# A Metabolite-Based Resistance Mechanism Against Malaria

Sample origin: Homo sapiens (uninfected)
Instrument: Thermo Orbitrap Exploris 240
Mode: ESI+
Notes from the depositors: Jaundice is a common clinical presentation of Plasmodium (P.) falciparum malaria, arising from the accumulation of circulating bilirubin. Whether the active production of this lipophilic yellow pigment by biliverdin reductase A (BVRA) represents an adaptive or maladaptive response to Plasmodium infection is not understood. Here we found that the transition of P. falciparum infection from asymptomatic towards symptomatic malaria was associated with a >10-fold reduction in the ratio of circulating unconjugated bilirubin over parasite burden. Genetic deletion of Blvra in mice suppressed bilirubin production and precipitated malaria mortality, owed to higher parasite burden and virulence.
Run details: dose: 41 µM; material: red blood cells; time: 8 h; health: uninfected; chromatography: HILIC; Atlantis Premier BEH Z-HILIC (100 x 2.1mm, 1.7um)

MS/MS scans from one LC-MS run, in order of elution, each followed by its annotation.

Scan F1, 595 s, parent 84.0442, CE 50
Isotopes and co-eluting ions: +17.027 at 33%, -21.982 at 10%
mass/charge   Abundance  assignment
    41.0387       0.086 C3H5+ (loss of HNCO)
    42.0339       0.157 C2H4N+ (loss of C2H2O)
    56.0495       0.334 C3H6N+ (loss of CO)
    84.0444       1.000 precursor
Assignment: Ion formula C4H6NO+; adduct and structure open. May be an in-source fragment. Confidence 1.00.

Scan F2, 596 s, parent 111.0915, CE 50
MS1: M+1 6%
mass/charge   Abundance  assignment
    42.0339       0.011 C2H4N+ (loss of C4H7N)
    53.9176       0.005
    70.0651       0.177 C4H8N+ (loss of C2H3N)
    94.0338       0.005
   111.0916       1.000 precursor
Assignment: Ion formula C6H11N2+; adduct and structure open. Confidence 0.99.

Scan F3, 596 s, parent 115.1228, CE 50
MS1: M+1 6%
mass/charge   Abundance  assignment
    44.0494       0.071 C2H6N+ (loss of C4H9N)
    55.0542       0.232 C4H7+ (loss of C2H8N2)
    70.0653       0.067 C4H8N+ (loss of C2H7N)
    72.0807       1.000 C4H10N+ (loss of C2H5N)
    87.0920       0.038
    98.0965       0.041 C6H12N+ (loss of NH3)
   115.1230       0.084 precursor
Assignment: Likely formula C6H14N2 ([M+H]+, ion C6H15N2+). Confidence 0.74.
Candidates for C6H14N2 [M+H]+, with the chance of each: 5% 2,4,5-trimethylimidazolidine, CC1NC(C)C(C)N1; 4% 2-methyl-1,3-diazepane, CC1NCCCCN1; 4% N'-ethenylbutane-1,4-diamine, C=CNCCCCN; 3% 2-(aziridin-1-yl)-2-methylpropan-1-amine, CC(C)(CN)N1CC1; 84% not listed

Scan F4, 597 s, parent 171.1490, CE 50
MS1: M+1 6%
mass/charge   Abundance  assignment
    46.0651       0.844 C2H8N+ (loss of C7H11NO)
    55.0546       0.267 C4H7+ (loss of C5H12N2O)
    72.0442       1.000 C3H6NO+ (loss of C6H13N)
    89.0712       0.395 C3H9N2O+ (loss of C6H10)
   100.1121       0.259 C6H14N+ (loss of C3H5NO)
   171.1492       0.587 precursor
Assignment: Likely formula C9H18N2O ([M+H]+, ion C9H19N2O+). Confidence 0.99.
Candidates for C9H18N2O [M+H]+, with the chance of each: 31% 3-Cyclohexyl-1,1-dimethylurea, CN(C)C(=O)NC1CCCCC1; 69% not listed

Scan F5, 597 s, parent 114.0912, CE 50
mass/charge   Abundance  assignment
    43.0177       0.031
    44.0494       1.000 C2H6N+ (loss of C4H6O)
    58.0649       0.022
    67.0587       0.027
    70.0651       0.028
    72.0810       0.119 C4H10N+ (loss of C2H2O)
    86.0600       0.050 C4H8NO+ (loss of C2H4)
    86.0712       0.081
   114.0912       0.157 precursor
Assignment: Ion formula C6H12NO+; adduct and structure open. Confidence 0.97.

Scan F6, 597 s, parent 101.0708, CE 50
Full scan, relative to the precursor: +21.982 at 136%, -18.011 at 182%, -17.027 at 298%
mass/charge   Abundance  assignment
    50.9575       0.070
    56.0495       0.326 C3H6N+ (loss of CH3NO)
    84.0443       1.000 C4H6NO+ (loss of NH3)
Assignment: Ion formula C4H9N2O+; adduct and structure open. Confidence 0.99.

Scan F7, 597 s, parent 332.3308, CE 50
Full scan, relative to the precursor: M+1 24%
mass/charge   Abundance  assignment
    58.0651       0.385    C3H8N+
    91.0542       1.000     C7H7+
   240.2686       0.274 C16H34N+ (loss of C7H8)
   332.3309       0.587 precursor
Assignment: Ion formula C23H42N+; adduct and structure open. Likely class: Benzene and substituted derivatives. Confidence 1.00.

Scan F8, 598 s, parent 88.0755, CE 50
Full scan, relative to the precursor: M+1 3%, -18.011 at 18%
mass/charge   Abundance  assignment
    43.0178       0.371 C2H3O+ (loss of C2H7N)
    57.0302       0.099
    70.0652       0.729 C4H8N+ (loss of H2O)
    88.0756       1.000 precursor
Assignment: Ion formula C4H10NO+; adduct and structure open. May be an in-source fragment. Confidence 1.00.

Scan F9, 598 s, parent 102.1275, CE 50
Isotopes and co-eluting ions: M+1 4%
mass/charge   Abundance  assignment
    46.0651       0.084 C2H8N+ (loss of C4H8)
    56.0494       0.032
    58.0651       0.076 C3H8N+ (loss of C3H8)
    74.0964       0.135 C4H12N+ (loss of C2H4)
    84.0444       0.102
   102.1277       1.000 precursor
Assignment: Likely formula C6H15N ([M+H]+, ion C6H16N+). Likely class: Organonitrogen compounds. Confidence 0.92.
Candidates for C6H15N [M+H]+, with the chance of each: 41% Triethylamine, CCN(CC)CC; 17% hexylamine, CCCCCCN; 7% methanidyl(pentan-2-yl)azanium, [CH2-][NH2+]C(C)CCC; 3% 2-hexanamine, CCCCC(C)N; 32% not listed

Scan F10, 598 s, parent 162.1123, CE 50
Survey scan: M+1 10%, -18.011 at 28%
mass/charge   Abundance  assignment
    58.9199       0.146
    60.0809       0.468 C3H10N+ (loss of C4H6O3)
    85.0286       0.193 C4H5O2+ (loss of C3H11NO)
    92.0177       0.136
   103.0394       0.387 C4H7O3+ (loss of C3H9N)
   126.0011       0.152
   162.1122       1.000 precursor
Assignment: Ion formula C7H16NO3+; adduct and structure open. Confidence 1.00.

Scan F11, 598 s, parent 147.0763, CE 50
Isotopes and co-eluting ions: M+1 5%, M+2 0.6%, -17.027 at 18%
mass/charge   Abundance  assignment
    56.0495       0.036 C3H6N+ (loss of C2H5NO3)
    84.0443       1.000 C4H6NO+ (loss of CH5NO2)
   101.0709       0.040 C4H9N2O+ (loss of CH2O2)
   102.0549       0.030 C4H8NO2+ (loss of CH3NO)
   130.0498       0.501 C5H8NO3+ (loss of NH3)
   147.0765       0.047 precursor
Assignment: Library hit: Glutamine; C5H10N2O3; [M+H]+; N=C(O)CCC(N)C(=O)O.

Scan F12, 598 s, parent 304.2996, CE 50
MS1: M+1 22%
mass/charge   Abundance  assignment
    58.0651       0.370    C3H8N+
    91.0542       1.000     C7H7+
   212.2370       0.231 C14H30N+ (loss of C7H8)
   304.2998       0.520 precursor
Assignment: [M]+ of C21H38N: Benzododecinium, CCCCCCCCCCCC[N+](C)(C)Cc1ccccc1, or an isomer much like it. Likely class: Benzene and substituted derivatives. Confidence 0.97.
Candidates for C21H38N [M]+, with the chance of each: 97% Benzododecinium, CCCCCCCCCCCC[N+](C)(C)Cc1ccccc1; 3% not listed

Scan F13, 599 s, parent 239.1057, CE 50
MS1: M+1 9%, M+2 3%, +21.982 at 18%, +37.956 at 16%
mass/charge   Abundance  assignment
    70.0651       0.132 C4H8N+ (loss of C4H11NO4S)
    75.8961       0.016
    84.0807       0.059 C5H10N+ (loss of C3H9NO4S)
    88.0756       0.191 C4H10NO+ (loss of C4H9NO3S)
    89.0596       0.051
    97.0759       0.029 C5H9N2+ (loss of C3H10O4S)
    99.0915       0.052 C5H11N2+ (loss of C3H8O4S)
   112.0992       0.060
   113.1065       0.017
   128.0948       0.051
   131.1178       0.337 C6H15N2O+ (loss of C2H4O3S)
   134.0283       0.015
   143.1178       0.040 C7H15N2O+ (loss of CH4O3S)
   152.0378       0.105 C4H10NO3S+ (loss of C4H9NO)
   164.0372       0.025 C5H10NO3S+ (loss of C3H9NO)
   169.1233       0.016
   192.0573       0.024
   221.0929       0.015
   239.1061       1.000 precursor
Assignment: Level 2: 4-(2-Hydroxyethyl)-1-piperazineethanesulfonic acid | C8H18N2O4S | [M+H]+ | O=S(=O)([O-])CCN1CC[NH+](CCO)CC1. (Organoheterocyclic compounds / Diazinanes)

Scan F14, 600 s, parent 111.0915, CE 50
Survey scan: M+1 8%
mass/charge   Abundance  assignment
    42.0339       0.012 C2H4N+ (loss of C4H7N)
    70.0651       0.196 C4H8N+ (loss of C2H3N)
    83.0601       0.011 C4H7N2+ (loss of C2H4)
    97.9546       0.006
   111.0916       1.000 precursor
Assignment: Ion formula C6H11N2+; adduct and structure open. Confidence 1.00.

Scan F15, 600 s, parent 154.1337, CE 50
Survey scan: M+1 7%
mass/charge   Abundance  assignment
    60.0807       0.204 C3H10N+ (loss of C5H6N2)
    68.0494       0.060 C4H6N+ (loss of C4H10N2)
    95.0603       1.000 C5H7N2+ (loss of C3H9N)
   154.1338       0.656 precursor
Assignment: Ion formula C8H16N3+; adduct and structure open. May be an in-source fragment. Confidence 1.00.

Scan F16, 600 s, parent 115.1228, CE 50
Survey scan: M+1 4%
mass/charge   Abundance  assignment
    44.0494       0.030
    55.0542       0.207 C4H7+ (loss of C2H8N2)
    58.0652       0.031
    61.0008       0.025
    70.0652       0.083 C4H8N+ (loss of C2H7N)
    72.0808       1.000 C4H10N+ (loss of C2H5N)
    87.0915       0.032
    88.1047       0.037
    98.0960       0.036
   115.1232       0.080 precursor
Assignment: Likely formula C6H14N2 ([M+H]+, ion C6H15N2+). Confidence 0.74.
Candidates for C6H14N2 [M+H]+, with the chance of each: 5% 2,4,5-trimethylimidazolidine, CC1NC(C)C(C)N1; 4% 2-methyl-1,3-diazepane, CC1NCCCCN1; 4% N'-ethenylbutane-1,4-diamine, C=CNCCCCN; 3% 2-(aziridin-1-yl)-2-methylpropan-1-amine, CC(C)(CN)N1CC1; 84% not listed

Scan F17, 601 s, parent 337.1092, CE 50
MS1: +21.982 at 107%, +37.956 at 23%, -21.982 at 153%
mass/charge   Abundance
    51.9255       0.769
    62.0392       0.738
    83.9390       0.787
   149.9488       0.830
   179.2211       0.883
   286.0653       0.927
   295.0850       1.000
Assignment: Unassigned.

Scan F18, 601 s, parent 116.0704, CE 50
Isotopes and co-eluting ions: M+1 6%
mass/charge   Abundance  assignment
    70.0652       1.000 C4H8N+ pyrrolinium (proline/pyrrolidine immonium)
    72.0808       0.233 C4H10N+ (loss of CO2)
    73.0842       0.105
    98.0965       0.151
   116.0707       0.342 precursor
Assignment: [M+H]+ of C5H9NO2: Proline, O=C(O)C1CCCN1. Confidence 0.95.
Candidates for C5H9NO2 [M+H]+, with the chance of each: 95% Proline, O=C(O)C1CCCN1; 5% not listed

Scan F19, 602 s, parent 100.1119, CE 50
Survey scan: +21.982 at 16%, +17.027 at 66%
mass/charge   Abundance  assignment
    40.9964       0.103
    41.9853       0.089
    55.0544       0.260 C4H7+ (loss of C2H7N)
    83.0855       0.229 C6H11+ (loss of NH3)
   100.1120       1.000 precursor
Assignment: Ion formula C6H14N+; adduct and structure open. Likely class: Organonitrogen compounds. Confidence 1.00.

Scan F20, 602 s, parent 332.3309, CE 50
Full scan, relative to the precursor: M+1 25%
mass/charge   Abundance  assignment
    58.0651       0.399    C3H8N+
    91.0542       1.000     C7H7+
   240.2686       0.218 C16H34N+ (loss of C7H8)
   332.3311       0.578 precursor
Assignment: Ion formula C23H42N+; adduct and structure open. Likely class: Benzene and substituted derivatives. Confidence 1.00.

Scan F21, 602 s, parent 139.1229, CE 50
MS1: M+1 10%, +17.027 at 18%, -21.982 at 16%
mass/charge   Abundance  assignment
    42.0338       0.039 C2H4N+ (loss of C6H11N)
    70.0650       0.064 C4H8N+ (loss of C4H7N)
    92.1103       0.098
    98.0965       0.106 C6H12N+ (loss of C2H3N)
   111.0918       0.100 C6H11N2+ (loss of C2H4)
   121.0393       0.057
   139.1230       1.000 precursor
Assignment: Ion formula C8H15N2+; adduct and structure open. Confidence 0.99.

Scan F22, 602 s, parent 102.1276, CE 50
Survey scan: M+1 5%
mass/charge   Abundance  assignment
    46.0651       0.072 C2H8N+ (loss of C4H8)
    56.0493       0.053
    58.0651       0.076 C3H8N+ (loss of C3H8)
    72.0809       0.032 C4H10N+ (loss of C2H6)
    74.0965       0.103 C4H12N+ (loss of C2H4)
    84.0444       0.061
    85.0473       0.031
   102.1277       1.000 precursor
Assignment: Ion formula C6H16N+; adduct and structure open. Confidence 1.00.
